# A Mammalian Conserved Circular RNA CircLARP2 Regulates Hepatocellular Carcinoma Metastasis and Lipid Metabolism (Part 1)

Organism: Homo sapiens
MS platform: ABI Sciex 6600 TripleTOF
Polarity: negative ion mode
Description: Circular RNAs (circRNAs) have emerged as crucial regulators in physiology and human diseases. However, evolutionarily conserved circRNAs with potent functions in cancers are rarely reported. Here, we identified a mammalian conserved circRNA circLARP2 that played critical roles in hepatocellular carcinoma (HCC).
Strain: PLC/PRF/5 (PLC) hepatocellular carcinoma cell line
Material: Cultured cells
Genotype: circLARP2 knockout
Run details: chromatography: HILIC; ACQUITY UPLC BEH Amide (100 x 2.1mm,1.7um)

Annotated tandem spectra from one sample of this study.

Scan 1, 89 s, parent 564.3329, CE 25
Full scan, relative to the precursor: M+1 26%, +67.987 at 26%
95.006 4
214.069 16
216.007 4 C7H7NO5P-
263.815 4
279.234 100 C18H31O2-
304.915 6
504.312 29 C25H47NO7P- (loss of C2H4O2)
Annotation: Level 3: LPC 18:2 | C26H50NO7P | [M+HCOO]-.

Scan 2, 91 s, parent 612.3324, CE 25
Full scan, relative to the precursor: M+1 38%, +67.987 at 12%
152.996 4
213.815 9
213.839 7
224.070 34 C7H15NO5P-
242.082 6 C7H17NO6P-
278.915 5
283.244 41 C21H31-
301.951 5
327.234 96 C22H31O2-
387.008 4
408.874 7
544.268 5
552.311 100 C29H47NO7P- (loss of C2H4O2)
Annotation: LPC 22:6, C30H50NO7P, [M+HCOO]-; lysophosphatidylcholine by its class-specific fragments.

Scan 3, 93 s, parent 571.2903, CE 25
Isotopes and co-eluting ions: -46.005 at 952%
81.946 7
152.995 32 C3H6O5P-
174.956 10
215.126 10
226.111 6
241.012 20 C6H10O8P-
255.234 33 C16H31O2-
301.094 7 C13H17O8-
304.915 24
315.049 14 C9H16O10P-
434.874 12
559.464 7
571.291 100 precursor
Annotation: Level 3: LPI 16:0 | C25H49O12P | [M-H]-.

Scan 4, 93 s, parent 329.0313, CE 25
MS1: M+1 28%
90.933 33
146.923 32
146.961 22
174.956 82
192.929 24
197.061 100 C13H9O2-
241.051 100 C14H9O4- (loss of C2O4)
253.978 10
260.941 10
285.042 51 C15H9O6- (loss of CO2)
301.908 11
Annotation: Likely formula C16H10O8 ([M-H]-, ion C16H9O8-). Likely class: Carboxylic acids and derivatives.
Structure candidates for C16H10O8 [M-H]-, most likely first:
4-(3,4-dicarboxyphenyl)phthalic acid, O=C(O)c1ccc(-c2ccc(C(=O)O)c(C(=O)O)c2)cc1C(=O)O: 35%
5-(3,5-dicarboxyphenyl)benzene-1,3-dicarboxylic acid, O=C(O)c1cc(C(=O)O)cc(-c2cc(C(=O)O)cc(C(=O)O)c2)c1: 17%
4-(2,4-dicarboxyphenyl)benzene-1,3-dicarboxylic acid, O=C(O)c1ccc(-c2ccc(C(=O)O)cc2C(=O)O)c(C(=O)O)c1: 4%
3-(3,4-dicarboxyphenyl)phthalic acid, O=C(O)c1ccc(-c2cccc(C(=O)O)c2C(=O)O)cc1C(=O)O: 3%
2-(2,5-dicarboxyphenyl)terephthalic acid, O=C(O)c1ccc(C(=O)O)c(-c2cc(C(=O)O)ccc2C(=O)O)c1: 3%
none of these: 38%

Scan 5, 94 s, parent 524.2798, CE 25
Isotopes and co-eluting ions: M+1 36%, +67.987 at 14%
78.958 5
94.066 1
107.086 1
121.102 2
140.011 6
149.134 1
152.995 3
174.956 2
196.038 38 C5H11NO5P-
213.761 3
214.049 11 C5H13NO6P-
229.196 9 C17H25-
241.196 2
249.186 2
283.244 54 C21H31-
327.234 100 C22H31O2-
336.935 1
388.256 3
524.280 49 precursor
Annotation: Fragments are those of a lysophosphatidylethanolamine. Mass fits LPE 22:6, C27H44NO7P, as [M-H]-.

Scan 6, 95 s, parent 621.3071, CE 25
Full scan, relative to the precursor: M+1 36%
152.996 36 C3H6O5P-
203.869 10
241.013 27 C6H10O8P-
305.250 59 C20H33O2-
315.050 15 C9H16O10P-
485.289 29
621.309 100 precursor
Annotation: lysophosphatidylinositol; LPI 20:3; C29H51O12P; [M-H]-.

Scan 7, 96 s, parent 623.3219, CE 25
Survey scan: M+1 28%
78.958 6
88.059 5
140.880 5
152.995 61 C3H6O5P-
241.012 20 C6H10O8P-
307.266 63 C20H35O2-
315.051 24
623.323 100 precursor
Annotation: Lipid: LPI 20:2 (C29H53O12P, [M-H]-).

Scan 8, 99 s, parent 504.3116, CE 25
164.928 4
174.956 4
224.070 8 C7H15NO5P-
232.917 2
242.080 2
257.824 2
279.234 100 C18H31O2-
504.311 19 precursor
Annotation: Likely formula C25H48NO7P ([M-H]-, ion C25H47NO7P-). Likely class: Glycerophospholipids.
Structure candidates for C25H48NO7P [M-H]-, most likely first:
CCCCCC=CCC=CCCCCCCCC(=O)OC(CO)COP(=O)(O)OCCN(C)C: 15%
CCCCCC=CCC=CCCCCCCCC(=O)OCC(O)COP(=O)(O)OCCN(C)C (in silico): 14%
none of these: 71%

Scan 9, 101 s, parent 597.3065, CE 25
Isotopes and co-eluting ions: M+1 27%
152.995 34
189.219 5
241.013 25 C6H10O8P-
281.249 48 C18H33O2-
283.760 5
315.051 17
435.535 5
442.743 6
483.473 6
597.308 100 precursor
Annotation: Lipid: LPI 18:1 (C27H51O12P, [M-H]-).

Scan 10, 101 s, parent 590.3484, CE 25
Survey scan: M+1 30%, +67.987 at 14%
205.910 5
214.069 14
214.090 6
218.833 6
305.250 100 C20H33O2-
340.746 5
477.571 5
530.326 46 C27H49NO7P- (loss of C2H4O2)
Annotation: [M+HCOO]- of LPC 20:3, C28H52NO7P (rule-based lipid annotation). Double-bond position and branching are not determined.

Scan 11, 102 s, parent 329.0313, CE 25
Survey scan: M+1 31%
90.899 8
90.933 30
146.923 45
174.956 80
192.930 31
197.061 98 C13H9O2-
241.051 100 C14H9O4- (loss of C2O4)
282.855 23
285.041 54 C15H9O6- (loss of CO2)
329.031 14 precursor
Annotation: Likely formula C16H10O8 ([M-H]-, ion C16H9O8-). Likely class: Carboxylic acids and derivatives.
Structure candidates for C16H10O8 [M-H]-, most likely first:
4-(3,4-dicarboxyphenyl)phthalic acid, O=C(O)c1ccc(-c2ccc(C(=O)O)c(C(=O)O)c2)cc1C(=O)O: 35%
5-(3,5-dicarboxyphenyl)benzene-1,3-dicarboxylic acid, O=C(O)c1cc(C(=O)O)cc(-c2cc(C(=O)O)cc(C(=O)O)c2)c1: 17%
4-(2,4-dicarboxyphenyl)benzene-1,3-dicarboxylic acid, O=C(O)c1ccc(-c2ccc(C(=O)O)cc2C(=O)O)c(C(=O)O)c1: 4%
3-(3,4-dicarboxyphenyl)phthalic acid, O=C(O)c1ccc(-c2cccc(C(=O)O)c2C(=O)O)cc1C(=O)O: 3%
2-(2,5-dicarboxyphenyl)terephthalic acid, O=C(O)c1ccc(C(=O)O)c(-c2cc(C(=O)O)ccc2C(=O)O)c1: 3%
none of these: 38%

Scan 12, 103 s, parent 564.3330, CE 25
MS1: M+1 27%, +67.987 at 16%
122.918 8
144.993 6
224.071 7 C7H15NO5P-
279.234 100 C18H31O2-
304.915 12
465.743 7
469.543 8
504.312 59 C25H47NO7P- (loss of C2H4O2)
Annotation: Fragments are those of a lysophosphatidylcholine. Mass fits LPC 18:2, C26H50NO7P, as [M+HCOO]-.

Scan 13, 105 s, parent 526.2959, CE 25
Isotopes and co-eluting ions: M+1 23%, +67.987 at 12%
174.957 7
196.038 17
214.049 6 C5H13NO6P-
217.237 4
231.213 4 C17H27-
241.218 4
285.260 17 C21H33-
329.250 100 C22H33O2-
466.295 4
526.295 34 precursor
Annotation: lysophosphatidylethanolamine; LPE 22:5; C27H46NO7P; [M-H]-.

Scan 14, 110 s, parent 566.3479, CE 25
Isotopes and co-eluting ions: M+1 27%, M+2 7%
224.069 1
242.081 2
281.250 100 C18H33O2-
506.327 32 C25H49NO7P- (loss of C2H4O2)
Annotation: Likely formula C26H52NO7P ([M+HCOO]-, ion C27H53NO9P-). Likely class: Glycerophospholipids.

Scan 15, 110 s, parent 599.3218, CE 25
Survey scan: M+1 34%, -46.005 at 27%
101.944 4
102.956 5
152.995 70 C3H6O5P-
161.165 4
174.955 5
215.098 5
215.117 5
223.002 6 C6H8O7P-
241.013 17 C6H10O8P-
283.265 34 C18H35O2-
299.880 4
315.049 26 C9H16O10P-
599.328 100 precursor
Annotation: Fragments are those of a lysophosphatidylinositol. Mass fits LPI 18:0, C27H53O12P, as [M-H]-.

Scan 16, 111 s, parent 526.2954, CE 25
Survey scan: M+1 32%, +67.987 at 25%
90.102 6
170.102 6
174.956 7
196.038 28 C5H11NO5P-
214.049 7 C5H13NO6P-
216.183 7
285.259 24 C21H33-
329.250 100 C22H33O2-
526.293 35 precursor
Annotation: LPE 22:5, C27H46NO7P, [M-H]-; lysophosphatidylethanolamine by its class-specific fragments. Double-bond position and branching are not determined.

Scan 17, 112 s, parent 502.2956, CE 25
102.956 4
148.019 2
157.039 2
174.956 5
196.038 8 C5H11NO5P-
214.049 4
216.005 3
216.025 2
223.811 2
304.916 10
305.250 100 C20H33O2-
502.294 18 precursor
Annotation: Lipid: LPE 20:3 (C25H46NO7P, [M-H]-). Double-bond position and branching are not determined.

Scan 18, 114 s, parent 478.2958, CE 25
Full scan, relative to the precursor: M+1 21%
196.038 1
214.049 3
215.184 2
281.250 100 C18H33O2-
418.311 1
478.296 10 precursor
Annotation: LPE 18:1, C23H46NO7P, [M-H]-; lysophosphatidylethanolamine by its class-specific fragments. Double-bond position and branching are not determined.

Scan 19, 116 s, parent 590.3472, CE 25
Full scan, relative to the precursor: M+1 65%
224.071 22 C7H15NO5P-
305.250 100 C20H33O2-
346.068 16
375.068 16
530.328 62 C27H49NO7P- (loss of C2H4O2)
Annotation: [M+HCOO]- of LPC 20:3, C28H52NO7P (rule-based lipid annotation).

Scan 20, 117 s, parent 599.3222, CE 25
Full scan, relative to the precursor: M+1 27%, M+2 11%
78.958 2 O3P-
147.981 1
152.995 37 C3H6O5P-
164.003 1
170.115 2
223.002 2 C6H8O7P-
241.013 18 C6H10O8P-
283.265 31 C18H35O2-
315.049 18 C9H16O10P-
419.258 4 C21H40O6P-
496.260 2
599.324 100 precursor
Annotation: [M-H]- of LPI 18:0, C27H53O12P (rule-based lipid annotation). Branching and the place of the chain on the backbone are not determined.
